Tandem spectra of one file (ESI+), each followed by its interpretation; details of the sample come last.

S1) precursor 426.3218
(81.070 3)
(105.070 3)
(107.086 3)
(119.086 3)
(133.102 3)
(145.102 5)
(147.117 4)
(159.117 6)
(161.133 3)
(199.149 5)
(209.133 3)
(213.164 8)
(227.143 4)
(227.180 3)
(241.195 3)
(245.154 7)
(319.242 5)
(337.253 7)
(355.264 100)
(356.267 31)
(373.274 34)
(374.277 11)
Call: Neutral formula C24H40O5 ([M+NH4]+); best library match cholic acid, SMILES CC(CCC(=O)O)C1CCC2C3C(O)CC4CC(O)CCC4(C)C3CC(O)C12C. Isomers are not excluded. Compound class: Steroids and steroid derivatives. RT 4.3 min.
Peak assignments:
373.274 C24H37O3+ (2 H2O + NH3 lost)
355.264 C24H35O2+ (H9NO3 lost)
337.253 C24H33O+ (H11NO4 lost)
227.180 C17H23+
227.143 C16H19O+
213.164 C16H21+
209.133 C16H17+
199.149 C15H19+
161.133 C12H17+
159.117 C12H15+
147.117 C11H15+
145.102 C11H13+
133.102 C10H13+
119.086 C9H11+
107.086 C8H11+
105.070 C8H9+
81.070 C6H9+

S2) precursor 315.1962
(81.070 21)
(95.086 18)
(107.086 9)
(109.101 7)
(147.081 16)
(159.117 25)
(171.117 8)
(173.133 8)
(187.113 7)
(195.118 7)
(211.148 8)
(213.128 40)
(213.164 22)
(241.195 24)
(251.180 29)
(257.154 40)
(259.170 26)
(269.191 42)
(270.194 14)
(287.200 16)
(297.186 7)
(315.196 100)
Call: The ion is C20H27O3+. Class: Prenol lipids. Estimated probability 1.00. RT 4.3 min.
Peak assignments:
315.196 C20H27O3+ (precursor)
297.186 C20H25O2+ (H2O lost)
269.191 C19H25O+ (CH2O2 lost)
259.170 C17H23O2+ (C3H4O lost)
257.154 C17H21O2+ (C3H6O lost)
251.180 C19H23+ (CH2O2 + H2O lost)
241.195 C18H25+ (C2H2O3 lost)
213.164 C16H21+
213.128 C15H17O+
211.148 C16H19+
195.118 C15H15+
187.113 C13H15O+
173.133 C13H17+
171.117 C13H15+
159.117 C12H15+
147.081 C10H11O+
109.101 C8H13+
107.086 C8H11+
95.086 C7H11+
81.070 C6H9+

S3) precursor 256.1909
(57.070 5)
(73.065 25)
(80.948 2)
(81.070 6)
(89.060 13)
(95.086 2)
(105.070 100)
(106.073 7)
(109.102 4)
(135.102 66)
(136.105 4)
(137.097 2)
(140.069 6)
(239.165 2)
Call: The ion is C14H26NO3+. Class: Benzene and substituted derivatives. Estimated probability 1.00. RT 4.4 min.
Peak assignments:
135.102 C6H15O3+
109.102 C8H13+
105.070 C8H9+
81.070 C6H9+
73.065 C4H9O+
57.070 C4H9+

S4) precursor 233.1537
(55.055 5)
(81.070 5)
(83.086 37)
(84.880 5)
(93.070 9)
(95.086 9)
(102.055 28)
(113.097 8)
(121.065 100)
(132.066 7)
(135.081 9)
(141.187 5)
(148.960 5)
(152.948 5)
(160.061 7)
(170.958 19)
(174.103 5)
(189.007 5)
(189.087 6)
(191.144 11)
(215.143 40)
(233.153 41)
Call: The ion is C15H21O2+. Estimated probability 1.00. RT 4.4 min.
Peak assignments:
233.153 C15H21O2+ (precursor)
215.143 C15H19O+ (H2O lost)
191.144 C13H19O+ (C2H2O lost)
135.081 C9H11O+ (C6H10O lost)
121.065 C8H9O+
113.097 C7H13O+
95.086 C7H11+
93.070 C7H9+
83.086 C6H11+
81.070 C6H9+
55.055 C4H7+

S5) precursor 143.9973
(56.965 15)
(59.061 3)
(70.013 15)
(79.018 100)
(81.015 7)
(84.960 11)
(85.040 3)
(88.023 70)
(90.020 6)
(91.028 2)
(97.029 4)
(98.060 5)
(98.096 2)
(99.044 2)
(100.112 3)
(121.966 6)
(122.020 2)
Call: No annotation. RT 4.4 min.

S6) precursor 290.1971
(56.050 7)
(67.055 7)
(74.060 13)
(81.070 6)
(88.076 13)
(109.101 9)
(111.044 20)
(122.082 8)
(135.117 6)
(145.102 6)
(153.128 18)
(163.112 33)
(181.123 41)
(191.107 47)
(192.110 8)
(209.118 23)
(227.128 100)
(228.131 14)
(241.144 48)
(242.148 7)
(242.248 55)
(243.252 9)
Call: Ion C14H28NO5+, likely [M+NH4]+ of C14H24O5; structure open. Estimated probability 0.96. RT 4.4 min.
Peak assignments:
241.144 C13H21O4+ (CH7NO lost)
227.128 C12H19O4+ (C2H9NO lost)
209.118 C12H17O3+ (C2H11NO2 lost)
191.107 C12H15O2+ (C2H13NO3 lost)
181.123 C11H17O2+
163.112 C11H15O+
153.128 C10H17O+
145.102 C11H13+
135.117 C10H15+
111.044 C6H7O2+
109.101 C8H13+
81.070 C6H9+
67.055 C5H7+

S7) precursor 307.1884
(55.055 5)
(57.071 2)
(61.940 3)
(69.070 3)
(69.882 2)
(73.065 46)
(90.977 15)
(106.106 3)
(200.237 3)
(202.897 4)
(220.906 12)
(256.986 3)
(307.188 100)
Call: The ion is C16H28NaO4+. Another ion of the same compound would help confirm this. Estimated probability 0.98. RT 4.5 min.
Peak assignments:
307.188 C16H28NaO4+ (precursor)
73.065 C4H9O+
69.070 C5H9+
57.071 C4H9+
55.055 C4H7+

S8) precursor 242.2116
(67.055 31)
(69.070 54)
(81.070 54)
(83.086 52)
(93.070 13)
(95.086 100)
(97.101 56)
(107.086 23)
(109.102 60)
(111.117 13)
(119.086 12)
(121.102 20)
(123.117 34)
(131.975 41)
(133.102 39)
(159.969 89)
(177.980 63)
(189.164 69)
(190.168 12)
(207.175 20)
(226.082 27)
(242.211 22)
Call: The ion is C14H28NO2+. Estimated probability 0.93. RT 4.5 min.
Peak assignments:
242.211 C14H28NO2+ (precursor)
207.175 C14H23O+ (H2O + NH3 lost)
189.164 C14H21+ (2 H2O + NH3 lost)
133.102 C10H13+
123.117 C9H15+
121.102 C9H13+
119.086 C9H11+
111.117 C8H15+
109.102 C8H13+
107.086 C8H11+
97.101 C7H13+
95.086 C7H11+
93.070 C7H9+
83.086 C6H11+
81.070 C6H9+
69.070 C5H9+
67.055 C5H7+

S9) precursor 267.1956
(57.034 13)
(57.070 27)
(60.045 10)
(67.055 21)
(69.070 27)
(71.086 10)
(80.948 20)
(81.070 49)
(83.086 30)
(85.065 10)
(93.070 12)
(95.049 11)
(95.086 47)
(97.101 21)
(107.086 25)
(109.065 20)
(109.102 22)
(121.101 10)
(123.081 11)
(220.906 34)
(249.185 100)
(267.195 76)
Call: The ion is C16H27O3+. Estimated probability 1.00. RT 4.5 min.
Peak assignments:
267.195 C16H27O3+ (precursor)
249.185 C16H25O2+ (H2O lost)
123.081 C8H11O+
121.101 C9H13+
109.102 C8H13+
109.065 C7H9O+
107.086 C8H11+
97.101 C7H13+
95.086 C7H11+
95.049 C6H7O+
93.070 C7H9+
85.065 C5H9O+
83.086 C6H11+
81.070 C6H9+
71.086 C5H11+
69.070 C5H9+
67.055 C5H7+
57.070 C4H9+
57.034 C3H5O+

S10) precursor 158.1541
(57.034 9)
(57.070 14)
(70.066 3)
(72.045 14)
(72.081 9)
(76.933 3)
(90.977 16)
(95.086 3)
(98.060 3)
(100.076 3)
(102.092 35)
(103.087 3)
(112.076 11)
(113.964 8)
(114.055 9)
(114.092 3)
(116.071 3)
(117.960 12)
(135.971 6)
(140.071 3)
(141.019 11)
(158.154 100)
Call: The ion is C9H20NO+. Estimated probability 0.97. RT 4.5 min.
Peak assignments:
158.154 C9H20NO+ (precursor)
114.092 C6H12NO+ (C3H8 lost)
102.092 C5H12NO+ (C4H8 lost)
100.076 C5H10NO+ (C4H10 lost)
95.086 C7H11+ (C2H9NO lost)
72.081 C4H10N+ (C5H10O lost)
72.045 C3H6NO+ (C6H14 lost)
70.066 C4H8N+ (C5H12O lost)
57.070 C4H9+
57.034 C3H5O+

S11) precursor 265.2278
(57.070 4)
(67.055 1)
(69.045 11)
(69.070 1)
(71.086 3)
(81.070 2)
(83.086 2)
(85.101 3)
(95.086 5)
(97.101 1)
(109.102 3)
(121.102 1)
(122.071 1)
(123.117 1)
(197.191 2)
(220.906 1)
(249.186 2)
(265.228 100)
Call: Ion C16H29N2O+, likely [M+H]+ of C16H28N2O; structure open. Estimated probability 0.86. RT 4.6 min.
Peak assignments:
265.228 C16H29N2O+ (precursor)
197.191 C13H25O+ (C3H4N2 lost)
123.117 C9H15+
121.102 C9H13+
109.102 C8H13+
97.101 C7H13+
95.086 C7H11+
85.101 C6H13+
83.086 C6H11+
81.070 C6H9+
71.086 C5H11+
69.070 C5H9+
69.045 C3H5N2+
67.055 C5H7+
57.070 C4H9+
Candidates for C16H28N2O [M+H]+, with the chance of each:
0.09 CCCCCCCCCCC(=O)CCn1ccnc1 (in silico)
0.09 1-imidazol-1-yltridecan-1-one, CCCCCCCCCCCCC(=O)n1ccnc1
0.82 something else

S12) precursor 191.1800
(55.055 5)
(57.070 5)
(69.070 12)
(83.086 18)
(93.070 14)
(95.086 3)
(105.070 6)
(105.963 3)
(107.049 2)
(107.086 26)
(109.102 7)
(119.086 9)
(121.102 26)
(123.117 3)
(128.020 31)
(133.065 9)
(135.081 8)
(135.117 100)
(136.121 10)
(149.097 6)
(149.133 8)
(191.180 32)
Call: The ion is C14H23+. Estimated probability 1.00. RT 4.6 min.
Peak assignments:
191.180 C14H23+ (precursor)
149.133 C11H17+ (C3H6 lost)
135.117 C10H15+ (C4H8 lost)
121.102 C9H13+ (C5H10 lost)
119.086 C9H11+ (C5H12 lost)
109.102 C8H13+ (C6H10 lost)
107.086 C8H11+ (C6H12 lost)
105.070 C8H9+ (C6H14 lost)
93.070 C7H9+ (C7H14 lost)
83.086 C6H11+
69.070 C5H9+
57.070 C4H9+
55.055 C4H7+

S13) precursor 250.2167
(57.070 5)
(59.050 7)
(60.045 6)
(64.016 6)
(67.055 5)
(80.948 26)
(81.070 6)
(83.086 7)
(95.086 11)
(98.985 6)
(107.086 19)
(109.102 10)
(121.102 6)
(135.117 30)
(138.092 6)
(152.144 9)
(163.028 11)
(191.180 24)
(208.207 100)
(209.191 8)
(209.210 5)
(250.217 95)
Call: The ion is C16H28NO+. Estimated probability 0.99. RT 4.6 min.
Peak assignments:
250.217 C16H28NO+ (precursor)
209.191 C14H25O+ (C2H3N lost)
208.207 C14H26N+ (C2H2O lost)
191.180 C14H23+ (C2H5NO lost)
152.144 C10H18N+ (C6H10O lost)
138.092 C8H12NO+
135.117 C10H15+
121.102 C9H13+
109.102 C8H13+
107.086 C8H11+
95.086 C7H11+
83.086 C6H11+
81.070 C6H9+
67.055 C5H7+
60.045 C2H6NO+
59.050 C3H7O+
57.070 C4H9+

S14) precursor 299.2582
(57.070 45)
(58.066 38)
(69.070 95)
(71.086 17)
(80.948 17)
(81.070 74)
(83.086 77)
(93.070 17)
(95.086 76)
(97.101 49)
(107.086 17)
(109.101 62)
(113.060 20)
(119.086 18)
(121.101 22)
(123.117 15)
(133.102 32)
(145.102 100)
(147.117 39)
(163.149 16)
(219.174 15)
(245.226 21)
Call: The ion is C18H35O3+. Estimated probability 1.00. RT 4.6 min.
Peak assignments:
245.226 C18H29+ (3 H2O lost)
219.174 C15H23O+ (C3H12O2 lost)
163.149 C12H19+
147.117 C11H15+
145.102 C11H13+
133.102 C10H13+
123.117 C9H15+
121.101 C9H13+
119.086 C9H11+
113.060 C6H9O2+
109.101 C8H13+
107.086 C8H11+
97.101 C7H13+
95.086 C7H11+
93.070 C7H9+
83.086 C6H11+
81.070 C6H9+
71.086 C5H11+
69.070 C5H9+
57.070 C4H9+

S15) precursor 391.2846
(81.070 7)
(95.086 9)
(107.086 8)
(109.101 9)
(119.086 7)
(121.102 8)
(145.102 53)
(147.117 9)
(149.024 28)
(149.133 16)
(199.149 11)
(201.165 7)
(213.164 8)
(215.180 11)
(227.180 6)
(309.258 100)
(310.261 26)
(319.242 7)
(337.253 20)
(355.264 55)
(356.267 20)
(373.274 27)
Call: Putatively 12-Ketolithocholic acid (C24H38O4, [M+H]+): CC(CCC(=O)O)C1CCC2C3CCC4CC(O)CCC4(C)C3CC(=O)C12C Stereochemistry is not determined. Belongs to Lipids and lipid-like molecules / Steroids and steroid derivatives. RT 4.7 min.
Peak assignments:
373.274 C24H37O3+ (H2O lost)
355.264 C24H35O2+ (2 H2O lost)
337.253 C24H33O+ (3 H2O lost)
319.242 C24H31+ (H8O4 lost)
309.258 C23H33+ (CH6O4 lost)
227.180 C17H23+
215.180 C16H23+
213.164 C16H21+
201.165 C15H21+
199.149 C15H19+
149.133 C11H17+
147.117 C11H15+
145.102 C11H13+
121.102 C9H13+
119.086 C9H11+
109.101 C8H13+
107.086 C8H11+
95.086 C7H11+
81.070 C6H9+

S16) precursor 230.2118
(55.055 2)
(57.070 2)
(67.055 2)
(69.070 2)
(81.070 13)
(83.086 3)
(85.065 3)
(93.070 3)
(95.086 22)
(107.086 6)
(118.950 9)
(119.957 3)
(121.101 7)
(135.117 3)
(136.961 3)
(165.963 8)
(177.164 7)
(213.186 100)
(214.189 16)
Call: Ion C13H28NO2+, likely [M+NH4]+ of C13H24O2; structure open. Class: Organooxygen compounds. Estimated probability 0.93. RT 4.7 min.
Peak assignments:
213.186 C13H25O2+ (NH3 lost)
177.164 C13H21+ (2 H2O + NH3 lost)
121.101 C9H13+
107.086 C8H11+
95.086 C7H11+
81.070 C6H9+
Candidates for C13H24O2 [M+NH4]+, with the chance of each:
0.08 11-methyldodecane-2,10-dione, CC(=O)CCCCCCCC(=O)C(C)C
0.05 tridecane-2,12-dione, CC(=O)CCCCCCCCCC(C)=O
0.87 something else

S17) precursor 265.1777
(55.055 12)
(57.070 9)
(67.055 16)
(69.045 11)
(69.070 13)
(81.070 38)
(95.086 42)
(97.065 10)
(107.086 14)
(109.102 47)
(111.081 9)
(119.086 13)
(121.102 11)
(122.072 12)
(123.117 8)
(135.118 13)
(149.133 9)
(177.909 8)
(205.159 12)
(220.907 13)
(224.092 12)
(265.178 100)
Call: The ion is C14H26NaO3+. Another ion of the same compound would help confirm this. Estimated probability 0.97. RT 4.8 min.
Peak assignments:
265.178 C14H26NaO3+ (precursor)
205.159 C14H21O+ (H5NaO2 lost)
149.133 C11H17+
135.118 C10H15+
123.117 C9H15+
121.102 C9H13+
119.086 C9H11+
111.081 C7H11O+
109.102 C8H13+
107.086 C8H11+
97.065 C6H9O+
95.086 C7H11+
81.070 C6H9+
69.070 C5H9+
67.055 C5H7+
57.070 C4H9+
55.055 C4H7+

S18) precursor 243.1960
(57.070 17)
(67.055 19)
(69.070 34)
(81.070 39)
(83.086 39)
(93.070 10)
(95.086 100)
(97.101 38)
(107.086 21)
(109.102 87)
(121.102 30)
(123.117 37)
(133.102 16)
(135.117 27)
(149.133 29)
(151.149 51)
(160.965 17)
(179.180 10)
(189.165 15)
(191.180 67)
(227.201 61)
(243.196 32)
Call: The ion is C14H27O3+. Estimated probability 0.99. RT 4.8 min.
Peak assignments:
243.196 C14H27O3+ (precursor)
189.165 C14H21+ (3 H2O lost)
179.180 C13H23+ (CH2O2 + H2O lost)
151.149 C11H19+ (C3H8O3 lost)
149.133 C11H17+ (C3H10O3 lost)
133.102 C10H13+
123.117 C9H15+
121.102 C9H13+
109.102 C8H13+
107.086 C8H11+
97.101 C7H13+
95.086 C7H11+
93.070 C7H9+
83.086 C6H11+
81.070 C6H9+
69.070 C5H9+
67.055 C5H7+
57.070 C4H9+

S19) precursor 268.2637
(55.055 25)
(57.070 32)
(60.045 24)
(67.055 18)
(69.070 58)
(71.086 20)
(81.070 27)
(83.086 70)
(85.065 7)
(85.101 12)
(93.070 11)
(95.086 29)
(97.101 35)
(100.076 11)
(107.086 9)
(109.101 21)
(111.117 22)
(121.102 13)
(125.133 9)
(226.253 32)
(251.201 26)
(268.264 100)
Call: The ion is C17H34NO+. Estimated probability 0.99. RT 4.8 min.
Peak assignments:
268.264 C17H34NO+ (precursor)
226.253 C15H32N+ (C2H2O lost)
125.133 C9H17+
121.102 C9H13+
111.117 C8H15+
109.101 C8H13+
107.086 C8H11+
100.076 C5H10NO+
97.101 C7H13+
95.086 C7H11+
93.070 C7H9+
85.101 C6H13+
85.065 C5H9O+
83.086 C6H11+
81.070 C6H9+
71.086 C5H11+
69.070 C5H9+
67.055 C5H7+
60.045 C2H6NO+
57.070 C4H9+
55.055 C4H7+

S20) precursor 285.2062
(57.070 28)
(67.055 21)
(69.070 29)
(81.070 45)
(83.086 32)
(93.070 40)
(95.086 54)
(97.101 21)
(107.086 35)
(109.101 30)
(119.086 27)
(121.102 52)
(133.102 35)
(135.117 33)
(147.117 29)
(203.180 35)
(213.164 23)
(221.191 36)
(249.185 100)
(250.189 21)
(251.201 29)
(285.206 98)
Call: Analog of Nephrosteranic acid (CCCCCCCCCCCC1OC(=O)C(C)C1C(=O)O); mass difference -14.0157, -CH2. So [M+H]+ of C16H28O4. The link is tentative. RT 4.8 min.
Peak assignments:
285.206 C16H29O4+ (precursor)
249.185 C16H25O2+ (2 H2O lost)
221.191 C15H25O+ (CH2O2 + H2O lost)
203.180 C15H23+ (CH6O4 lost)
147.117 C11H15+
135.117 C10H15+
133.102 C10H13+
121.102 C9H13+
119.086 C9H11+
109.101 C8H13+
107.086 C8H11+
97.101 C7H13+
95.086 C7H11+
93.070 C7H9+
83.086 C6H11+
81.070 C6H9+
69.070 C5H9+
67.055 C5H7+
57.070 C4H9+

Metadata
Species: Mus musculus
MS platform: Q Exactive
Time: 10 weeks
Material: blood plasma
Data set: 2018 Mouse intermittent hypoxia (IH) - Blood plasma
Tags: intermittent hypoxia, Blood plasma
